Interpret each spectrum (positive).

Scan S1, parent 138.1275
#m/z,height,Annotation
56.9653,12.9,
72.9374,4.2,
81.0698,1.3,C6H9+ (C3H7N lost)
93.0702,5.3,C7H9+ (C2H7N lost)
96.0804,2.8,C6H10N+ (C3H6 lost)
110.0599,2.6,
110.0963,1.4,C7H12N+ (C2H4 lost)
113.9636,1.4,
121.1011,31.3,C9H13+ (NH3 lost)
138.1276,100.0,C9H16N+ precursor
Annotation: The ion is C9H16N+. Confidence 0.95. RT 32 s.

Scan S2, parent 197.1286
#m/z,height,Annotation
67.0545,10.6,C5H7+
72.9373,11.6,
109.1009,12.7,C8H13+ (C2H4N2O2 lost)
113.9637,37.8,
115.9637,10.9,
131.9743,24.5,
137.0960,100.0,C9H13O+ (CH4N2O lost)
150.9709,5.6,
154.1226,23.4,C9H16NO+ (HNCO lost)
174.9853,13.3,
197.1292,12.1,C10H17N2O2+ precursor
Annotation: The ion is C10H17N2O2+. Confidence 0.97. RT 158 s.

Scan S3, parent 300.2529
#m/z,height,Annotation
72.0809,12.1,C4H10N+
196.2059,76.4,C13H26N+
242.2112,100.0,C14H28NO2+ (C3H6O lost)
243.2136,4.1,
Annotation: Ion C17H34NO3+, likely [M+H]+ of C17H33NO3; structure open. Confidence 0.97. RT 263 s.

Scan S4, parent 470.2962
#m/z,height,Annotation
59.0495,62.6,C3H7O+
103.0752,100.0,C5H11O2+
117.0912,24.0,C6H13O2+
147.1015,25.0,C7H15O3+
161.1170,14.4,C8H17O3+
Annotation: The ion is C21H44NO10+. Confidence 0.97. RT 265 s.

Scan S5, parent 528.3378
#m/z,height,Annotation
59.0496,54.8,C3H7O+
103.0753,100.0,C5H11O2+
117.0909,12.9,C6H13O2+
147.1013,20.5,C7H15O3+
161.1169,17.3,C8H17O3+
Annotation: Ion C24H50NO11+, likely [M+NH4]+ of C24H46O11; structure open. Confidence 0.95. RT 286 s.

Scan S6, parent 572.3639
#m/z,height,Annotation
59.0495,70.2,C3H7O+
103.0753,100.0,C5H11O2+
147.1013,33.0,C7H15O3+
161.1170,12.0,C8H17O3+
Annotation: Ion C26H54NO12+, likely [M+NH4]+ of C26H50O12; structure open. Confidence 0.92. RT 287 s.
Structure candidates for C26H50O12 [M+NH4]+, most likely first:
- C#CCOCCOCCOCCOCCOCCOCCOCCOCCOCCOCCOCCOC: 0.11
- other: 0.89

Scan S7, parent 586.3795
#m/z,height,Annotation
59.0495,68.3,C3H7O+
103.0753,100.0,C5H11O2+
117.0907,14.4,C6H13O2+
147.1011,13.6,C7H15O3+
161.1171,15.5,C8H17O3+
Annotation: Ion C27H56NO12+, likely [M+NH4]+ of C27H52O12; structure open. Confidence 0.92. RT 306 s.

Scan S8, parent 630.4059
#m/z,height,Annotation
59.0497,59.0,C3H7O+
103.0753,100.0,C5H11O2+
147.1013,26.8,C7H15O3+
161.1172,8.8,C8H17O3+
163.8914,5.5,
223.0150,5.5,
310.9506,5.5,
Annotation: Ion C29H60NO13+, likely [M+NH4]+ of C29H56O13; structure open. Confidence 0.92. RT 306 s.

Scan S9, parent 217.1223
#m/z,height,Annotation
123.0810,5.3,C8H11O+ (C6H6O lost)
135.9262,6.3,
153.9368,5.3,
157.0648,11.8,C11H9O+ (C3H8O lost)
175.0750,7.7,C11H11O2+ (C3H6 lost)
211.7760,5.2,
217.1222,100.0,C14H17O2+ precursor
Annotation: The ion is C14H17O2+. Confidence 0.99. RT 312 s.

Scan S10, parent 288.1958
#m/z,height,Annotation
81.0700,3.5,C6H9+
90.9765,22.9,
148.1121,29.3,C10H14N+
216.1387,14.9,C14H18NO+ (C4H8O lost)
220.9352,4.0,
242.9054,5.1,
270.1860,5.0,C18H24NO+ (H2O lost)
288.1951,100.0,C18H26NO2+ precursor
Annotation: The ion is C18H26NO2+. Confidence 0.90. RT 330 s.

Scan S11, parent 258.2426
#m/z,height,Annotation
57.0702,6.4,C4H9+
58.0656,100.0,C3H8N+
62.0605,8.3,C2H8NO+
63.8872,6.9,
72.0446,8.9,C3H6NO+
230.2471,59.8,C14H32NO+ (CO lost)
240.2306,13.3,
258.2426,39.5,C15H32NO2+ precursor
Annotation: Ion C15H32NO2+, likely [M+H]+ of C15H31NO2; structure open. Confidence 0.84. RT 379 s.
Structure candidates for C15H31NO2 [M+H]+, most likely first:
- CCCCCCCCCCCCN(C=O)CCO (in silico): 0.20
- other: 0.80

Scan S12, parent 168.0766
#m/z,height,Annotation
84.0444,7.9,C4H6NO+ (C3H4N2O lost)
104.9516,8.8,
117.9594,8.1,
118.9675,7.9,
125.0821,88.5,
126.0661,100.0,C5H8N3O+ (C2H2O lost)
127.0616,7.7,
127.9676,7.0,
150.0665,8.4,C7H8N3O+ (H2O lost)
168.0764,33.4,C7H10N3O2+ precursor
Annotation: Ion C7H10N3O2+, likely [M+H]+ of C7H9N3O2; structure open. Confidence 0.96. RT 702 s.

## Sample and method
Organism: Homo sapiens
Mass spectrometer: Q Exactive
Run details: clinical group: sleep deprivation; extract: methanol-water (4:1); material: blood plasma; method: C18 positive mode Q Exactive; sampling clock time: 5:20; time: Visit1
Project: ONR Primary - Human-Plasma
Tags: GNPS, metabolomics, sleep, humans
Accession: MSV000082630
